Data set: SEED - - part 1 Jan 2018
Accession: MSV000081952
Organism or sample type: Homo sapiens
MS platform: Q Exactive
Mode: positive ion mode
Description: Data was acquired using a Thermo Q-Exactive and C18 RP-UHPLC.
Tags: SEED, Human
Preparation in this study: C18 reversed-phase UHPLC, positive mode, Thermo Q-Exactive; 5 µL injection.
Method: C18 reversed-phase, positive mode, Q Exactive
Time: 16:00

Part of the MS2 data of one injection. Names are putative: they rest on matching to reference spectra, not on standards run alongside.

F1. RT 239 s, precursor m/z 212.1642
55.0547  164 [C4H7+]; 67.0545  268 [C5H7+]; 69.0702  516 [C5H9+]; 81.0700  414 [C6H9+]; 83.0856  500 [C6H11+]; 88.0755  352 [C4H10NO+]; 93.0699  357 [C7H9+]; 95.0853  163 [C7H11+]; 107.0853  250 [C8H11+]; 121.1010  148 [C9H13+ (C3H9NO2 lost)]; 149.1324  778 [C11H17+ (CH5NO2 lost)]; 166.1590  850 [C11H20N+ (CH2O2 lost)]; 167.1433  276 [C11H19O+ (CH3NO lost)]; 212.1640  1000 [C12H22NO2+ (precursor)]
Composition C12H22NO2+; not identified further. (p = 1.00)

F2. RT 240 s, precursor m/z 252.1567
59.0495  64 [C3H7O+]; 65.9873  45; 252.1566  1000 [C12H23NNaO3+ (precursor)]
Likely formula C12H23NO3 ([M+Na]+, ion C12H23NNaO3+). Likely class: Fatty Acyls. Another ion of the same compound would help confirm this. (p = 0.92)

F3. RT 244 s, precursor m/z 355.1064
83.9213  40; 186.0675  47; 200.0823  51 [C11H10N3O+]; 243.0873  107 [C12H11N4O2+]; 244.0950  107 [C12H12N4O2+•]; 257.1031  69 [C13H13N4O2+ (CH6O3S lost)]; 259.1187  1000 [C13H15N4O2+ (CH4O3S lost)]; 260.1208  82; 305.0690  988 [C13H13N4O3S+ (CH6O2 lost)]; 308.8985  105; 323.0829  89
Likely formula C14H18N4O5S ([M+H]+, ion C14H19N4O5S+). (p = 0.96)

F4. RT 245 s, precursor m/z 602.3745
73.0288  33; 87.0439  67 [C4H7O2+]; 89.0596  422 [C4H9O2+]; 97.1009  37; 99.0439  50 [C5H7O2+]; 125.0959  48 [C8H13O+]; 133.0857  208 [C6H13O3+]; 211.7590  38; 215.1278  1000 [C11H19O4+]; 216.1317  66; 259.1533  75 [C13H23O5+]; 303.1791  126 [C15H27O6+]; 347.2039  37; 584.9737  35
Likely formula C27H52O13 ([M+NH4]+, ion C27H56NO13+). (p = 0.96).
Candidates for C27H52O13 [M+NH4]+, with the chance of each: O=C(O)CCCCCCCC(=O)OCCOCCOCCOCCOCCOCCOCCOCCOCCO (in silico) 0.15; O=C(CCCCCCCC(=O)OCCOCCOCCOCCOCCO)OCCOCCOCCOCCO (in silico) 0.07; something else 0.78

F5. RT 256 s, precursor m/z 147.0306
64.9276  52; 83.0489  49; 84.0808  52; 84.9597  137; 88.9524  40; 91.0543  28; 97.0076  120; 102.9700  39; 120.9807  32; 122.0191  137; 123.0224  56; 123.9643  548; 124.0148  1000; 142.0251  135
No confident match or formula.

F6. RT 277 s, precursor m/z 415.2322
55.0547  230 [C4H7+]; 67.0546  136 [C5H7+]; 69.0337  51 [C4H5O+]; 83.0854  255 [C6H11+]; 97.1011  891 [C7H13+]; 107.0855  144 [C8H11+]; 125.0960  1000 [C8H13O+]; 135.0804  64 [C9H11O+]; 171.1021  79 [C9H15O3+]; 189.1117  757 [C9H17O4+]; 227.1278  457 [C12H19O4+]; 337.8916  42; 397.2228  75 [C21H33O7+ (H2O lost)]; 415.2332  476 [C21H35O8+ (precursor)]
Composition C21H35O8+; not identified further. (p = 0.94)

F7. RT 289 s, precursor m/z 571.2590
75.0443  52 [C3H7O2+]; 81.0334  69 [C5H5O+]; 85.0284  59 [C4H5O2+]; 95.0490  200 [C6H7O+]; 99.0439  251 [C5H7O2+]; 109.0282  67 [C6H5O2+]; 111.0440  53 [C6H7O2+]; 125.0596  138 [C7H9O2+]; 127.0391  46 [C6H7O3+]; 127.0753  74 [C7H11O2+]; 141.0543  167 [C7H9O3+]; 155.0701  1000 [C8H11O3+]; 156.0735  46; 173.0806  107 [C8H13O4+]
Ion formula probably C24H43O15+. (p = 0.82)

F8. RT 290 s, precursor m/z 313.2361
67.0544  209 [C5H7+]; 71.0857  348 [C5H11+]; 81.0700  233 [C6H9+]; 93.0698  182 [C7H9+]; 95.0853  156 [C7H11+]; 99.0803  389 [C6H11O+]; 107.0855  161 [C8H11+]; 109.1011  192 [C8H13+]; 135.1167  167 [C10H15+]; 141.1272  621 [C9H17O+]; 163.1117  159 [C11H15O+]; 169.1222  281 [C10H17O2+]; 277.2153  607 [C18H29O2+ (2 H2O lost)]; 295.2259  1000 [C18H31O3+ (H2O lost)]
Ion formula probably C18H33O4+. (p = 0.72).
Candidates for C18H32O4 [M+H]+, with the chance of each: CCCCCC(=O)CCCC(=O)CCCCCCCC(=O)O (in silico) 0.09; something else 0.91

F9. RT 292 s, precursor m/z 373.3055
84.0808  932 [C5H10N+]; 101.1073  42 [C5H13N2+]; 129.1021  1000 [C6H13N2O+]; 130.0862  412 [C6H12NO2+]; 147.1126  312 [C6H15N2O2+]; 155.0816  57 [C7H11N2O2+]; 337.2835  62 [C20H37N2O2+ (2 H2O lost)]; 355.2946  125 [C20H39N2O3+ (H2O lost)]; 373.3054  668 [C20H41N2O4+ (precursor)]
Likely formula C20H40N2O4 ([M+H]+, ion C20H41N2O4+). Likely class: Carboxylic acids and derivatives. (p = 1.00).
Candidates for C20H40N2O4 [M+H]+, with the chance of each: 3-hydroxytetradecanoyl lysine, CCCCCCCCCCCC(O)CC(=O)NC(CCCCN)C(=O)O (in silico) 0.12; something else 0.88

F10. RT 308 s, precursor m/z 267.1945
57.0703  86 [C4H9+]; 69.0701  69 [C5H9+]; 71.0495  111 [C4H7O+]; 81.0335  66 [C5H5O+]; 81.0700  235 [C6H9+]; 93.0699  76 [C7H9+]; 95.0853  104 [C7H11+]; 105.0699  72 [C8H9+]; 109.0284  75 [C6H5O2+]; 109.0648  237 [C7H9O+]; 121.1013  66 [C9H13+]; 123.0803  336 [C8H11O+]; 249.1847  889 [C16H25O2+ (H2O lost)]; 267.1946  1000 [C16H27O3+ (precursor)]
Composition C16H27O3+; not identified further. (p = 0.97)

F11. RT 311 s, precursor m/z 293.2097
67.0545  343 [C5H7+]; 81.0699  401 [C6H9+]; 93.0697  243 [C7H9+]; 95.0491  366 [C6H7O+]; 95.0856  268 [C7H11+]; 107.0493  499 [C7H7O+]; 107.0855  367 [C8H11+]; 119.0857  288 [C9H11+]; 147.1168  309 [C11H15+]; 149.0962  439 [C10H13O+]; 163.1121  208 [C11H15O+]; 181.0969  262; 275.2003  1000 [C18H27O2+ (H2O lost)]; 293.2095  536 [C18H29O3+ (precursor)]
Composition C18H29O3+; not identified further. Likely class: Fatty Acyls. (p = 1.00)

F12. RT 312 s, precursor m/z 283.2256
67.0545  302 [C5H7+]; 69.0701  309 [C5H9+]; 81.0699  544 [C6H9+]; 83.0856  333 [C6H11+]; 93.0697  259 [C7H9+]; 95.0855  843 [C7H11+]; 107.0854  220 [C8H11+]; 109.1011  373 [C8H13+]; 121.1011  343 [C9H13+]; 135.1168  256 [C10H15+]; 147.1166  201; 247.2051  346; 265.2154  1000 [C17H29O2+ (H2O lost)]; 283.2251  400 [C17H31O3+ (precursor)]
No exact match. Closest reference: FA 16:1 ([M+H-H2O]+ 237.2213), shifted by +46.0055 (+CH2O2). Ion formula C17H31O3+. The scaffold is a hypothesis.

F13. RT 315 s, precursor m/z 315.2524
67.0545  169 [C5H7+]; 69.0702  192 [C5H9+]; 81.0699  386 [C6H9+]; 93.0699  89 [C7H9+]; 95.0853  371 [C7H11+]; 107.0851  77 [C8H11+]; 109.1011  281 [C8H13+]; 121.1009  92 [C9H13+]; 123.1167  202 [C9H15+]; 135.1168  101 [C10H15+]; 149.0596  562; 243.2094  76; 261.2212  332 [C18H29O+ (3 H2O lost)]; 279.2313  1000 [C18H31O2+ (2 H2O lost)]
Level 3: C18H34O4 | [M+H]+ | FA 18:1;O2 or isomer. Alternative with the same formula: 8-hydroxy-8-(3-octyloxiran-2-yl)octanoic acid.

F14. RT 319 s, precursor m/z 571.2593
75.0443  62 [C3H7O2+]; 81.0336  72 [C5H5O+]; 85.0284  76 [C4H5O2+]; 95.0491  205 [C6H7O+]; 99.0440  314 [C5H7O2+]; 109.0282  59 [C6H5O2+]; 111.0439  42 [C6H7O2+]; 125.0596  130 [C7H9O2+]; 127.0387  48 [C6H7O3+]; 127.0754  76 [C7H11O2+]; 141.0546  146 [C7H9O3+]; 155.0701  1000 [C8H11O3+]; 159.0655  39; 173.0808  106 [C8H13O4+]
Ion formula probably C24H43O15+. (p = 0.82)

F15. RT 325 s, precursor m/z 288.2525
56.0500  184 [C3H6N+]; 57.0703  56 [C4H9+]; 58.0656  1000 [C3H8N+]; 59.0496  41 [C3H7O+]; 71.0858  50 [C5H11+]; 74.0238  105 [C2H4NO2+]; 74.0602  402 [C3H8NO+]; 84.0444  45 [C4H6NO+]; 90.9765  42; 102.0550  868 [C4H8NO2+]; 120.0655  66 [C4H10NO3+]; 242.2478  525 [C15H32NO+ (CH2O2 lost)]; 243.2504  45; 288.2528  596 [C16H34NO3+ (precursor)]
Likely formula C16H33NO3 ([M+H]+, ion C16H34NO3+). (p = 0.95)

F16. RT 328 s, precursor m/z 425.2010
59.0496  507 [C3H7O+]; 81.0338  144 [C5H5O+]; 85.0285  145 [C4H5O2+]; 87.0440  450 [C4H7O2+]; 95.0493  226 [C6H7O+]; 99.0441  439 [C5H7O2+]; 109.0284  187 [C6H5O2+]; 119.0702  409 [C5H11O3+]; 125.0596  144 [C7H9O2+]; 127.0392  160 [C6H7O3+]; 141.0544  313 [C7H9O3+]; 155.0702  1000 [C8H11O3+]; 185.0807  139 [C9H13O4+]; 199.0957  175 [C10H15O4+]
Ion formula probably C18H33O11+. (p = 0.71)

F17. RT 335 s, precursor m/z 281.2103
69.0338  227 [C4H5O+]; 71.0857  438 [C5H11+]; 81.0700  288 [C6H9+]; 93.0698  192 [C7H9+]; 95.0489  219 [C6H7O+]; 95.0854  216 [C7H11+]; 99.0803  192 [C6H11O+]; 107.0855  477 [C8H11+]; 109.1011  229 [C8H13+]; 135.0804  534 [C9H11O+]; 139.0391  256 [C7H7O3+]; 151.1115  535 [C10H15O+]; 263.2002  954 [C17H27O2+ (H2O lost)]; 281.2100  1000 [C17H29O3+ (precursor)]
Composition C17H29O3+; not identified further. (p = 1.00)

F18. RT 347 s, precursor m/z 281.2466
55.0547  365 [C4H7+]; 57.0703  511 [C4H9+]; 67.0546  348 [C5H7+]; 69.0702  1000 [C5H9+]; 81.0700  831 [C6H9+]; 83.0856  973 [C6H11+]; 93.0700  285 [C7H9+]; 95.0855  833 [C7H11+]; 97.1012  811 [C7H13+]; 109.1012  486 [C8H13+]; 133.0647  430; 133.1012  293 [C10H13+]; 147.1170  350 [C11H15+]; 245.2256  377 [C18H29+ (2 H2O lost)]
Composition C18H33O2+; not identified further. (p = 1.00)

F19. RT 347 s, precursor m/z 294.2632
57.0704  146 [C4H9+]; 67.0547  45 [C5H7+]; 71.0858  346 [C5H11+]; 81.0702  68 [C6H9+]; 85.1012  236 [C6H13+]; 89.0597  1000; 95.0491  42 [C6H7O+]; 95.0856  43 [C7H11+]; 107.0702  56 [C4H11O3+]; 133.0858  180; 151.0966  592 [C6H15O4+]; 179.1065  40; 277.2146  141; 277.2384  154
Likely formula C15H32O4 ([M+NH4]+, ion C15H36NO4+). (p = 0.96).
Candidates for C15H32O4 [M+NH4]+, with the chance of each: 2-[2-(2-nonoxyethoxy)ethoxy]ethanol, CCCCCCCCCOCCOCCOCCO 0.49; 2-[2-[2-(7-methyloctoxy)ethoxy]ethoxy]ethanol, CC(C)CCCCCCOCCOCCOCCO 0.04; 2-[2-[2-(6-methyloctoxy)ethoxy]ethoxy]ethanol, CCC(C)CCCCCOCCOCCOCCO 0.04; something else 0.43

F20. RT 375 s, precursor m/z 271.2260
57.0339  456 [C3H5O+]; 67.0546  349 [C5H7+]; 69.0702  734 [C5H9+]; 71.0493  516 [C4H7O+]; 81.0700  837 [C6H9+]; 83.0856  596 [C6H11+]; 85.0649  290 [C5H9O+]; 95.0854  1000 [C7H11+]; 97.1011  730 [C7H13+]; 109.1011  691 [C8H13+]; 111.1168  367 [C8H15+]; 123.1168  418 [C9H15+]; 217.1951  378 [C16H25+ (3 H2O lost)]; 271.2262  615 [C16H31O3+ (precursor)]
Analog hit: FA 18:2;O | [M+H]+ | delta -26.0157 | -C2H2. That gives C16H30O3 ([M+H]+). Likely change: C2H2 fewer. The formula is firmer than the structure.

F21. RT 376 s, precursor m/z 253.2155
55.0547  289 [C4H7+]; 57.0703  922 [C4H9+]; 67.0545  479 [C5H7+]; 69.0702  868 [C5H9+]; 71.0494  900 [C4H7O+]; 81.0700  1000 [C6H9+]; 83.0856  537 [C6H11+]; 85.0649  520 [C5H9O+]; 93.0700  233 [C7H9+]; 95.0856  948 [C7H11+]; 97.1010  557 [C7H13+]; 109.1012  626 [C8H13+]; 123.1166  320 [C9H15+]; 135.1166  211 [C10H15+]
Composition C16H29O2+; not identified further. Likely class: Fatty Acyls. (p = 1.00)

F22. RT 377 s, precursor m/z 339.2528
57.0703  37; 69.0701  47 [C5H9+]; 81.0701  58 [C6H9+]; 83.0860  29; 95.0856  30; 153.0912  135 [C9H13O2+]; 153.1273  50 [C10H17O+]; 195.1383  40; 209.1534  117 [C13H21O2+]; 293.2469  574 [C19H33O2+ (CH2O2 lost)]; 294.2509  53; 321.2419  1000 [C20H33O3+ (H2O lost)]; 321.2805  42; 322.2453  141
Likely formula C20H34O4 ([M+H]+, ion C20H35O4+). (p = 0.98)

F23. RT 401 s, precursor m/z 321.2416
67.0547  82 [C5H7+]; 69.0702  41 [C5H9+]; 71.0858  212 [C5H11+]; 79.0544  73 [C6H7+]; 81.0700  94 [C6H9+]; 91.0540  69 [C7H7+]; 95.0854  99 [C7H11+]; 99.0804  131 [C6H11O+]; 105.0699  92 [C8H9+]; 107.0856  69 [C8H11+]; 121.1011  73 [C9H13+]; 131.0856  125 [C10H11+]; 205.1587  1000 [C14H21O+]; 206.1625  70
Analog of 3,7,11,15-tetramethylhexadeca-1,6,10,14-tetraene-3,5,9-triol (C=CC(C)(O)CC(O)C=C(C)CC(O)C=C(C)CCC=C(C)C); mass difference -2.0157, -H2. Formula C20H32O3, [M+H]+. Treat the relationship as a lead only.

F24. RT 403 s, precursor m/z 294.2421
68.0498  21 [C4H6N+]; 83.8948  21; 94.0652  38 [C6H8N+]; 138.1276  50 [C9H16N+]; 150.1274  132 [C10H16N+]; 195.2205  22; 276.2328  204 [C18H30NO+ (H2O lost)]; 276.2591  19; 294.2419  1000 [C18H32NO2+ (precursor)]
Likely formula C18H31NO2 ([M+H]+, ion C18H32NO2+). (p = 0.95)

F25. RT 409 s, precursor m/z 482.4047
57.0703  467 [C4H9+]; 59.0496  225 [C3H7O+]; 71.0858  410 [C5H11+]; 85.1012  108 [C6H13+]; 87.0440  85 [C4H7O2+]; 89.0597  1000; 133.0859  537; 177.1115  125; 207.2182  62; 283.1747  147 [C12H27O7+]; 465.3793  257 [C25H53O7+ (NH3 lost)]
Likely formula C25H52O7 ([M+NH4]+, ion C25H56NO7+). Likely class: Organooxygen compounds. (p = 0.97).
Candidates for C25H52O7 [M+NH4]+, with the chance of each: CCCCCCCCCCCCCOCCOCCOCCOCCOCCOCCO 0.30; CC(C)CCCCCCCCCCOCCOCCOCCOCCOCCOCCO 0.11; something else 0.59

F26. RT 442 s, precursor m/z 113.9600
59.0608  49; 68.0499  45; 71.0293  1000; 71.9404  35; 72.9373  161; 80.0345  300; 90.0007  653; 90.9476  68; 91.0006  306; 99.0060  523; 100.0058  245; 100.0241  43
Unassigned.

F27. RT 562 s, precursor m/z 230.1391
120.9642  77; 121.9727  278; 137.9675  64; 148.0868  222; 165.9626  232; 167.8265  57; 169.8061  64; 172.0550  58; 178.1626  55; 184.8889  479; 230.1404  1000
No annotation.

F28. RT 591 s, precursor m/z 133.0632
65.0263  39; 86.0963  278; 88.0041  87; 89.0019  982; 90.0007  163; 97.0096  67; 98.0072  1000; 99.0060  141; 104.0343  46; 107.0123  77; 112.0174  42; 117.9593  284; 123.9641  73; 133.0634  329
Unassigned.

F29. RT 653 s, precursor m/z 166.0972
83.0603  124 [C4H7N2+ (C4H5NO lost)]; 107.0596  35; 120.0807  62; 122.0711  873 [C6H8N3+ (C2H4O lost)]; 123.0744  33; 124.0868  1000 [C6H10N3+ (C2H2O lost)]; 125.0717  44 [C6H9N2O+ (C2H3N lost)]; 125.0821  297; 137.9359  28; 148.0869  155 [C8H10N3+ (H2O lost)]; 152.8627  30; 166.0973  496 [C8H12N3O+ (precursor)]
Likely formula C8H11N3O ([M+H]+, ion C8H12N3O+). (p = 0.89).
Candidates for C8H11N3O [M+H]+, with the chance of each: N-[(2-methylpyrimidin-4-yl)methyl]acetamide, CC(=O)NCc1ccnc(C)n1 0.05; CC(=O)Cc1cnc(C)nc1N (in silico) 0.05; Cc1ncc(CCC=O)c(N)n1 (in silico) 0.03; something else 0.87

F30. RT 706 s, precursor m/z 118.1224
55.0547  122 [C4H7+ (C2H9NO lost)]; 56.0499  428 [C3H6N+ (C3H10O lost)]; 58.0655  160 [C3H8N+ (C3H8O lost)]; 72.0810  506 [C4H10N+ (C2H6O lost)]; 73.0650  70 [C4H9O+ (C2H7N lost)]; 74.0965  47 [C4H12N+ (C2H4O lost)]; 75.0554  115; 76.0395  141; 85.0397  307; 86.0964  119 [C5H12N+ (CH4O lost)]; 100.0757  61; 100.1120  382 [C6H14N+ (H2O lost)]; 101.0596  199; 118.1225  1000 [C6H16NO+ (precursor)]
Ion formula probably C6H16NO+. (p = 0.51).
Candidates for C6H15NO [M+H]+, with the chance of each: hexyl(oxido)azanium, CCCCCC[NH2+][O-] 0.06; N-propylpropan-1-amine oxide, CCC[NH+]([O-])CCC 0.05; something else 0.89
